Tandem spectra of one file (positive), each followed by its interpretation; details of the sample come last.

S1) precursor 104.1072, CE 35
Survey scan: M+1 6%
58.0659 1 C3H8N+ dimethyliminium
60.0815 18 C3H10N+ protonated trimethylamine
67.9875 1
69.0341 1
86.0607 2
87.0445 4
104.1073 100 C5H14NO+ precursor
ID: Choline, C[N+](C)(C)CCO; C5H14NO, [M]+. No standard was run. Confidence 0.91. Observed at 858 s.
Chance of each structure for C5H14NO [M]+: Choline, C[N+](C)(C)CCO (0.91) | none of these (0.09)

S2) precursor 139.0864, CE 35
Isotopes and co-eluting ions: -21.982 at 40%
77.0551 5
95.0608 60 C5H7N2+ (loss of C2H4O)
121.0652 6
122.0266 6
139.0866 100 C7H11N2O+ precursor
ID: The ion is C7H11N2O+. Possibly formed in the source. Confidence 0.98. Observed at 858 s.

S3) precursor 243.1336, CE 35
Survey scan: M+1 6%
70.0658 5 C4H8N+
84.0813 4 C5H10N+
109.0761 2
123.0919 6 C7H11N2+
125.1074 2 C7H13N2+
129.1020 3 C6H13N2O+
152.0943 4
153.1022 49 C8H13N2O+ (loss of C3H6O3)
154.1053 2
172.1165 1
175.1189 3
224.8964 2
225.1235 3 C11H17N2O3+ (loss of H2O)
243.1338 100 C11H19N2O4+ precursor
ID: The ion is C11H19N2O4+. Confidence 0.97. Observed at 862 s.

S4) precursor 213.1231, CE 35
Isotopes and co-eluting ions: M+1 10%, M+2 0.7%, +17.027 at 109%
72.0814 6 C4H10N+
90.0918 15 C4H12NO+
123.0112 13
123.0918 70 C7H11N2+ (loss of C3H6O3)
124.0950 3
168.0688 6
184.0840 2
195.1127 4 C10H15N2O2+ (loss of H2O)
213.1231 100 C10H17N2O3+ precursor
ID: Tentative composition C10H17N2O3+. Confidence 0.83. Observed at 858 s.

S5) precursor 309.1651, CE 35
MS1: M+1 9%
81.0340 10 C5H5O+
84.0813 63 C5H10N+
86.0969 5 C5H12N+
95.0607 8
110.0603 11 C6H8NO+
128.0707 50 C6H10NO2+
130.0862 37 C6H12NO2+
147.1126 11 C6H15N2O2+
180.1026 6 C10H14NO2+
225.1232 100 C11H17N2O3+ (loss of CH8O4)
255.1337 7 C12H19N2O4+ (loss of 3 H2O)
273.1440 40
291.1553 19 C12H23N2O6+ (loss of H2O)
309.1677 15 C12H25N2O7+ precursor
ID: Tentative: fructosyl-lysine (C12H24N2O7, [M+H]+), NC(CCCCNCC(=O)C(O)C(O)C(O)CO)C(=O)O, or a close isomer. Observed at 858 s.

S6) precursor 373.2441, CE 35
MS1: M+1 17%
58.0659 5 C3H8N+
70.0658 13 C4H8N+
84.0813 14 C5H10N+
88.0762 19 C4H10NO+
100.0761 44 C5H10NO+
128.0708 6 C6H10NO2+
129.1023 5 C6H13N2O+
140.0706 7 C7H10NO2+
158.0812 17 C7H12NO3+
186.0760 4 C8H12NO4+
245.1495 18 C11H21N2O4+
314.1714 7 C14H24N3O5+ (loss of C3H9N)
343.2336 51 C16H31N4O4+ (loss of CH2O)
373.2442 100 C17H33N4O5+ precursor
ID: The ion is C17H33N4O5+. Confidence 0.93. Observed at 858 s.

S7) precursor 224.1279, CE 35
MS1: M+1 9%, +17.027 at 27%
58.0659 5 C3H8N+
60.0815 5 C3H10N+
79.0548 8 C6H7+
84.0813 53 C5H10N+
91.0548 2 C7H7+
93.0704 29 C7H9+
121.0650 21 C8H9O+
130.0863 24 C6H12NO2+ (loss of C6H6O)
144.0809 3 C10H10N+ (loss of C2H8O3)
149.0235 4
165.0546 47 C9H9O3+ (loss of C3H9N)
179.1177 2
206.0480 4
224.1281 100 C12H18NO3+ precursor
ID: The ion is C12H18NO3+. Confidence 0.99. Observed at 860 s.

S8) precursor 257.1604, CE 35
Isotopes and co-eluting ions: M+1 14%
84.0449 6 C4H6NO+
84.0813 38 C5H10N+
112.0759 5 C6H10NO+
129.1023 100 C6H13N2O+
167.1177 5 C9H15N2O+ (loss of C2H6N2O2)
175.1188 6 C6H15N4O2+ (loss of C5H6O)
195.1129 19 C10H15N2O2+ (loss of CH6N2O)
197.1281 6 C10H17N2O2+ (loss of CH4N2O)
212.0950 54
222.1235 23 C11H16N3O2+ (loss of H2O + NH3)
223.1075 35
239.1501 17 C11H19N4O2+ (loss of H2O)
240.1339 32
257.1615 35 C11H21N4O3+ precursor
ID: The ion is C11H21N4O3+. Likely class: Carboxylic acids and derivatives. Confidence 0.99. Observed at 849 s.
Chance of each structure: NCCCCC1NC(=O)C(CCC(N)=O)NC1=O as [M+H]+ (in silico) (0.06) | NC(=O)CCC(N)C(=O)NC1CCCCNC1=O as [M+H]+ (in silico) (0.05) | Gln-Lys, NCCCCC(NC(=O)C(N)CCC(N)=O)C(=O)O as [M+H-H2O]+ (0.04) | none of these (0.85)

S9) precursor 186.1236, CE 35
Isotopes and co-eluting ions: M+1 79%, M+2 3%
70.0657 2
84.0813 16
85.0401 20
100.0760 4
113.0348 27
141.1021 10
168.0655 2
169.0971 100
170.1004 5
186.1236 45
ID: Unassigned. Observed at 861 s.

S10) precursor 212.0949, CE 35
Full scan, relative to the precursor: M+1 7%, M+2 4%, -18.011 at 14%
53.0240 1
72.0814 3 C4H10N+
90.0918 8 C4H12NO+
123.0112 7 C3H7O3S+ (loss of C4H11NO)
123.0918 2
168.0688 4 C5H14NO3S+ (loss of C2H4O)
212.0949 100 C7H18NO4S+ precursor
ID: The ion is C7H18NO4S+. Likely class: Organic sulfonic acids and derivatives. Confidence 1.00. Observed at 848 s.

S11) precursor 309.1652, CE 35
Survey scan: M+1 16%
81.0341 13 C5H5O+
83.0861 7
84.0813 77 C5H10N+
110.0604 10 C6H8NO+
128.0707 67 C6H10NO2+
130.0864 43 C6H12NO2+
147.1128 9 C6H15N2O2+
212.1285 8 C11H18NO3+ (loss of CH7NO4)
225.1232 100 C11H17N2O3+ (loss of CH8O4)
255.1338 8 C12H19N2O4+ (loss of 3 H2O)
273.1444 44 C12H21N2O5+ (loss of 2 H2O)
291.1543 16
304.8653 9
309.1653 24 C12H25N2O7+ precursor
ID: Formula C12H24N2O7, ion [M+H]+. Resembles fructosyl-lysine (NC(CCCCNCC(=O)C(O)C(O)C(O)CO)C(=O)O) but not peak for peak; possibly an isomer. Observed at 847 s.

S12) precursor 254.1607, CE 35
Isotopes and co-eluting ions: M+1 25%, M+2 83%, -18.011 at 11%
70.0658 8 C4H8N+
84.0813 51 C5H10N+
125.0712 5 C6H9N2O+
130.0863 21 C6H12NO2+
166.1339 5 C9H16N3+ (loss of C2H4N2O2)
167.1177 20 C9H15N2O+ (loss of C2H5N3O)
194.1288 48 C10H16N3O+ (loss of CH4N2O)
195.1127 98 C10H15N2O2+ (loss of CH5N3)
196.1168 4
209.1291 4
220.1073 5
236.9281 29
237.1341 9
254.1611 100 C11H20N5O2+ precursor
ID: Likely formula C11H19N5O2 ([M+H]+, ion C11H20N5O2+). Likely class: Carboxylic acids and derivatives. Confidence 0.90. Observed at 858 s.
Chance of each structure for C11H19N5O2 [M+H]+: Verpacamide A, NC(N)=NCCCC1NC(=O)C2CCCN2C1=O (0.18) | none of these (0.82)

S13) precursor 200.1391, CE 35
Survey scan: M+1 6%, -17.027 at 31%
74.0970 7 C4H12N+
79.9062 2
84.0813 14 C5H10N+
99.0557 24 C4H7N2O+
100.0760 4
121.0650 11 C8H9O+ (loss of CH9N3O)
127.0502 8 C5H7N2O2+ (loss of C4H11N)
155.1178 17 C8H15N2O+ (loss of CH3NO)
169.0962 2
183.1127 100 C9H15N2O2+ (loss of NH3)
184.1161 3
200.1391 47 C9H18N3O2+ precursor
ID: The ion is C9H18N3O2+. Confidence 1.00. Observed at 849 s.
Chance of each structure for C9H17N3O2 [M+H]+: 3-(4-aminobutyl)-6-methylpiperazine-2,5-dione, CC1NC(=O)C(CCCCN)NC1=O (0.42) | none of these (0.58)

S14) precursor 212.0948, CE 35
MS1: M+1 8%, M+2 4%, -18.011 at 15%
53.0240 1
72.0814 2 C4H10N+
90.0918 7 C4H12NO+
123.0111 7 C3H7O3S+ (loss of C4H11NO)
123.0918 6
168.0688 4 C5H14NO3S+ (loss of C2H4O)
212.0949 100 C7H18NO4S+ precursor
ID: The ion is C7H18NO4S+. Likely class: Organic sulfonic acids and derivatives. Confidence 1.00. Observed at 858 s.
Chance of each structure for C7H17NO4S [M+H]+: C[N+](C)(CCO)CCCS(=O)(=O)[O-] (0.30) | none of these (0.70)

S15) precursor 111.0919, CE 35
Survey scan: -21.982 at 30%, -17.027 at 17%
67.9405 3
70.0658 13 C4H8N+ (loss of C2H3N)
83.0611 8 C4H7N2+ (loss of C2H4)
95.0609 34 C5H7N2+ (loss of CH4)
111.0920 100 C6H11N2+ precursor
ID: The ion is C6H11N2+. Confidence 0.99. Observed at 860 s.

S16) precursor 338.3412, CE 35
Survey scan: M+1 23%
57.0707 53 C4H9+
69.0706 79 C5H9+
71.0862 43 C5H11+
81.0705 42 C6H9+
83.0861 100 C6H11+
95.0860 59 C7H11+
97.1016 90 C7H13+
109.1015 38 C8H13+
111.1171 43 C8H15+
121.1013 46 C9H13+
135.1168 48 C10H15+
303.3046 47 C22H39+ (loss of H2O + NH3)
321.3151 48 C22H41O+ (loss of NH3)
338.3414 91 C22H44NO+ precursor
ID: The ion is C22H44NO+. Confidence 1.00. Observed at 856 s.

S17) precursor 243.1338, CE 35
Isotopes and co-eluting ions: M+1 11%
70.0658 4 C4H8N+
84.0813 4 C5H10N+
109.0763 2
125.1074 2
129.1021 2
152.0946 6
153.1022 60 C8H13N2O+ (loss of C3H6O3)
154.1055 2
169.0969 2
175.1189 2
198.1121 2
224.8969 2
225.1232 3 C11H17N2O3+ (loss of H2O)
243.1338 100 C11H19N2O4+ precursor
ID: The ion is C11H19N2O4+. Confidence 0.97. Observed at 852 s.

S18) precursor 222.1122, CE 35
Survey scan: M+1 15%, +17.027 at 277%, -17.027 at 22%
54.0286 4
58.0659 25 C3H8N+
70.0657 9 C4H8N+
84.0814 10 C5H10N+
85.0846 5
91.0547 15 C7H7+
119.0493 50 C8H7O+
135.0440 16 C8H7O2+ (loss of C4H9NO)
149.0234 24 C8H5O3+ (loss of C4H11N)
163.0388 19 C9H7O3+ (loss of C3H9N)
163.1231 5
178.1225 45 C11H16NO+ (loss of CO2)
181.8028 4
222.1125 100 C12H16NO3+ precursor
ID: The ion is C12H16NO3+. Confidence 1.00. Observed at 862 s.
Chance of each structure for C12H16NO3 [M]+: C[N+](C)(C)CC(=O)c1ccc(C(=O)O)cc1 (in silico) (0.09) | C[N+](C)(C)C(C(=O)O)C(=O)c1ccccc1 (in silico) (0.07) | none of these (0.84)

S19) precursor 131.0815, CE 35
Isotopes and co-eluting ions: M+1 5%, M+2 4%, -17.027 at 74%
56.0503 3 C3H6N+ (loss of C2H5NO2)
57.0705 2 C4H9+ (loss of CH2N2O2)
60.0451 24 C2H6NO+ (loss of C3H5NO)
71.0609 6 C3H7N2+ (loss of C2H4O2)
83.0609 5 C4H7N2+ (loss of CH4O2)
84.0449 7 C4H6NO+ (loss of CH5NO)
84.0812 4
86.0969 5
88.0762 3 C4H10NO+ (loss of HNCO)
88.1126 19
88.1155 3
101.0712 8 C4H9N2O+ (loss of CH2O)
114.0917 13
131.0815 100 C5H11N2O2+ precursor
ID: The ion is C5H11N2O2+. Confidence 0.94. Observed at 862 s.

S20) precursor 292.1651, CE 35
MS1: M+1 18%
84.0813 16 C5H10N+
85.0402 12 C3H5N2O+
107.0495 9 C7H7O+
112.0759 7 C6H10NO+
129.1024 9 C6H13N2O+
136.0757 18 C8H10NO+
146.0601 8 C9H8NO+
163.0866 4
169.0973 9 C8H13N2O2+
202.1227 6 C13H16NO+ (loss of C2H6N2O2)
247.1438 21 C14H19N2O2+ (loss of CH3NO)
275.1388 100 C15H19N2O3+ (loss of NH3)
276.1427 7
292.1655 42 C15H22N3O3+ precursor
ID: Likely formula C15H21N3O3 ([M+H]+, ion C15H22N3O3+). Confidence 0.95. Observed at 860 s.

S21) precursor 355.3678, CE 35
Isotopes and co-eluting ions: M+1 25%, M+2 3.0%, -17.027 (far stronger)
69.0706 43 C5H9+
81.0704 40 C6H9+
83.0861 55 C6H11+
84.0814 35 C5H10N+
95.0860 28 C7H11+
97.1017 40 C7H13+
100.0761 28 C5H10NO+
109.1016 36 C8H13+
129.1023 73 C6H13N2O+
135.1169 34 C10H15+
303.3046 45
321.3151 43
329.1929 50
338.3418 100 C22H44NO+ (loss of NH3)
ID: The ion is C22H47N2O+. Confidence 0.94. Observed at 855 s.

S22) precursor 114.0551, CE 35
56.0120 3
68.0502 32 C4H6N+ (loss of CH2O2)
69.0707 17
70.0658 100 C4H8N+ (loss of CO2)
72.0813 6
79.0549 20
96.0812 27
97.0651 9
97.0764 9
109.0647 3
114.0552 77 C5H8NO2+ precursor
ID: Likely formula C5H7NO2 ([M+H]+, ion C5H8NO2+). Confidence 0.98. Observed at 860 s.
Chance of each structure for C5H7NO2 [M+H]+: 3,4-Dihydro-2H-pyrrole-5-carboxylic acid, O=C(O)C1=NCCC1 (0.43) | none of these (0.57)

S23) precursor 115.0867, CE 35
70.0658 100 C4H8N+ (loss of CH3NO)
79.0547 5
96.0810 3
115.0868 9 C5H11N2O+ precursor
ID: Likely formula C5H10N2O ([M+H]+, ion C5H11N2O+). Confidence 0.90. Observed at 856 s.
Chance of each structure: 3-aminopiperidin-2-one, NC1CCCNC1=O as [M+H]+ (0.23) | Ornithine, NCCCC(N)C(=O)O as [M+H-H2O]+ (0.18) | prolinamide, NC(=O)C1CCCN1 as [M+H]+ (0.11) | none of these (0.48)

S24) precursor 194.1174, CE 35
58.0658 4 C3H8N+
59.0498 5 C3H7O+
71.0736 13
72.0814 100 C4H10N+
122.0714 3
123.0112 56
135.0440 28 C8H7O2+ (loss of C3H9N)
141.0215 3
147.0803 7 C10H11O+ (loss of CH5NO)
148.0392 5
149.0232 4
163.0387 8
176.9613 5
194.1178 42 C11H16NO2+ precursor
ID: The ion is C11H16NO2+. Confidence 1.00. Observed at 861 s.

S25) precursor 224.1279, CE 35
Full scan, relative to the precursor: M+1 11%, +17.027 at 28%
58.0659 8 C3H8N+
60.0815 6 C3H10N+
79.0548 7 C6H7+
84.0813 47 C5H10N+
91.0547 3 C7H7+
93.0703 30 C7H9+
119.0494 5 C8H7O+
121.0649 26 C8H9O+
130.0863 18 C6H12NO2+ (loss of C6H6O)
149.0234 5
165.0546 56 C9H9O3+ (loss of C3H9N)
166.0577 3
179.1177 5
224.1280 100 C12H18NO3+ precursor
ID: The ion is C12H18NO3+. Confidence 0.99. Observed at 849 s.

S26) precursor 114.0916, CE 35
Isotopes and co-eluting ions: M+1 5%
55.0550 1 C4H7+ (loss of C2H5NO)
58.9763 1
68.0501 4 C4H6N+ (loss of C2H6O)
69.0706 4 C5H9+ (loss of CH3NO)
70.0658 16 C4H8N+ (loss of C2H4O)
72.0815 2 C4H10N+ (loss of C2H2O)
76.9526 1
79.0548 6 C6H7+ (loss of H2O + NH3)
86.0969 1 C5H12N+ (loss of CO)
96.0812 9 C6H10N+ (loss of H2O)
97.0651 2 C6H9O+ (loss of NH3)
104.0449 1
114.0916 100 C6H12NO+ precursor
ID: The ion is C6H12NO+. Confidence 0.99. Observed at 857 s.

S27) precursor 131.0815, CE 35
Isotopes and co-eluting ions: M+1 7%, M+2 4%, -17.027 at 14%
56.0502 4 C3H6N+ (loss of C2H5NO2)
60.0451 25 C2H6NO+ (loss of C3H5NO)
71.0204 3
71.0610 5 C3H7N2+ (loss of C2H4O2)
74.0970 3
83.0609 6 C4H7N2+ (loss of CH4O2)
84.0450 7 C4H6NO+ (loss of CH5NO)
84.0813 10
86.0969 9
88.1126 20
101.0714 6 C4H9N2O+ (loss of CH2O)
114.0914 3
131.0816 100 C5H11N2O2+ precursor
ID: The ion is C5H11N2O2+. Confidence 0.94. Observed at 852 s.

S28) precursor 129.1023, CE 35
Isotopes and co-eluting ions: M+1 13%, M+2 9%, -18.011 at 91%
50.0195 2
69.9904 2
70.0660 3 C4H8N+ (loss of C2H5NO)
76.9787 2
82.0656 5 C5H8N+ (loss of CH5NO)
83.0608 4 C4H7N2+ (loss of C2H6O)
84.0449 11 C4H6NO+ (loss of C2H7N)
84.0812 10 C5H10N+ (loss of CH3NO)
86.0730 3
88.1126 12
111.0555 11
111.0921 13 C6H11N2+ (loss of H2O)
129.1022 100 C6H13N2O+ precursor
ID: The ion is C6H13N2O+. Possibly formed in the source. Confidence 1.00. Observed at 853 s.

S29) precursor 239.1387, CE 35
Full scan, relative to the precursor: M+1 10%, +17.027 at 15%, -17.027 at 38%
56.0502 8 C3H6N+
84.0813 17 C5H10N+
110.0602 11 C6H8NO+
130.0863 6 C6H12NO2+
148.1120 8 C10H14N+ (loss of C2H5NO3)
165.1385 13 C10H17N2+ (loss of C2H2O3)
166.1226 8 C10H16NO+ (loss of C2H3NO2)
176.1071 14 C11H14NO+ (loss of CH5NO2)
193.1336 100 C11H17N2O+ (loss of CH2O2)
194.1174 6 C11H16NO2+ (loss of CH3NO)
194.1373 8
212.1281 18 C11H18NO3+ (loss of HCN)
221.1284 16 C12H17N2O2+ (loss of H2O)
239.1388 63 C12H19N2O3+ precursor
ID: The ion is C12H19N2O3+. Likely class: Carboxylic acids and derivatives. Confidence 0.98. Observed at 853 s.

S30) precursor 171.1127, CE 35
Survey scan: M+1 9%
72.0450 9 C3H6NO+ (loss of C5H9NO)
83.0861 2
84.0812 4 C5H10N+ (loss of C3H5NO2)
89.0714 17 C3H9N2O+ (loss of C5H6O)
108.0810 1
114.0915 1
125.1074 56 C7H13N2+ (loss of CH2O2)
126.0913 3 C7H12NO+ (loss of CH3NO)
126.1111 2
142.0862 2
153.1022 2 C8H13N2O+ (loss of H2O)
154.0860 3 C8H12NO2+ (loss of NH3)
155.0813 5 C7H11N2O2+ (loss of CH4)
171.1127 100 C8H15N2O2+ precursor
ID: The ion is C8H15N2O2+. Confidence 0.99. Observed at 857 s.

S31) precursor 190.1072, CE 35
60.0815 32 C3H10N+
84.0813 98 C5H10N+
85.0847 8
98.0606 4
116.0708 9 C5H10NO2+ (loss of C3H6O2)
130.0863 100 C6H12NO2+ (loss of C2H4O2)
131.0896 12
144.1384 6
190.1076 4 C8H16NO4+ precursor
ID: The ion is C8H16NO4+. Confidence 1.00. Observed at 856 s.

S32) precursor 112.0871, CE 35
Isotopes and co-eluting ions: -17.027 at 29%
70.0659 16 C4H8N+ (loss of CH2N2)
81.8916 4
83.0611 11 C4H7N2+ (loss of CH3N)
91.9842 4
95.0608 100 C5H7N2+ (loss of NH3)
96.0813 10
112.0870 25 C5H10N3+ precursor
ID: Likely formula C5H9N3 ([M+H]+, ion C5H10N3+). Confidence 0.99. Observed at 852 s.
Chance of each structure for C5H9N3 [M+H]+: Histamine, NCCc1c[nH]cn1 (0.40) | none of these (0.60)

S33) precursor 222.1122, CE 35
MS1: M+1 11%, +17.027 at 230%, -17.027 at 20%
58.0659 23 C3H8N+
70.0658 10 C4H8N+
76.8773 4
84.0813 12 C5H10N+
91.0547 10 C7H7+
119.0493 39 C8H7O+
134.0265 5
135.0441 18 C8H7O2+ (loss of C4H9NO)
149.0233 18 C8H5O3+ (loss of C4H11N)
163.0389 27 C9H7O3+ (loss of C3H9N)
178.1227 44 C11H16NO+ (loss of CO2)
207.0106 6
207.0208 6
222.1124 100 C12H16NO3+ precursor
ID: The ion is C12H16NO3+. Confidence 1.00. Observed at 850 s.
Chance of each structure for C12H16NO3 [M]+: C[N+](C)(C)CC(=O)c1ccc(C(=O)O)cc1 (in silico) (0.09) | C[N+](C)(C)C(C(=O)O)C(=O)c1ccccc1 (in silico) (0.07) | none of these (0.84)

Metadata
Organism or sample type: Bacteroides fragilis
Instrument: Thermo Q-Exactive HF
Sample metadata: treatment: 13C-labelled inulin tracer; material: microbial cells; strain: ATCC 25285; time: 24 h; method: HILIC-HRMS
Project: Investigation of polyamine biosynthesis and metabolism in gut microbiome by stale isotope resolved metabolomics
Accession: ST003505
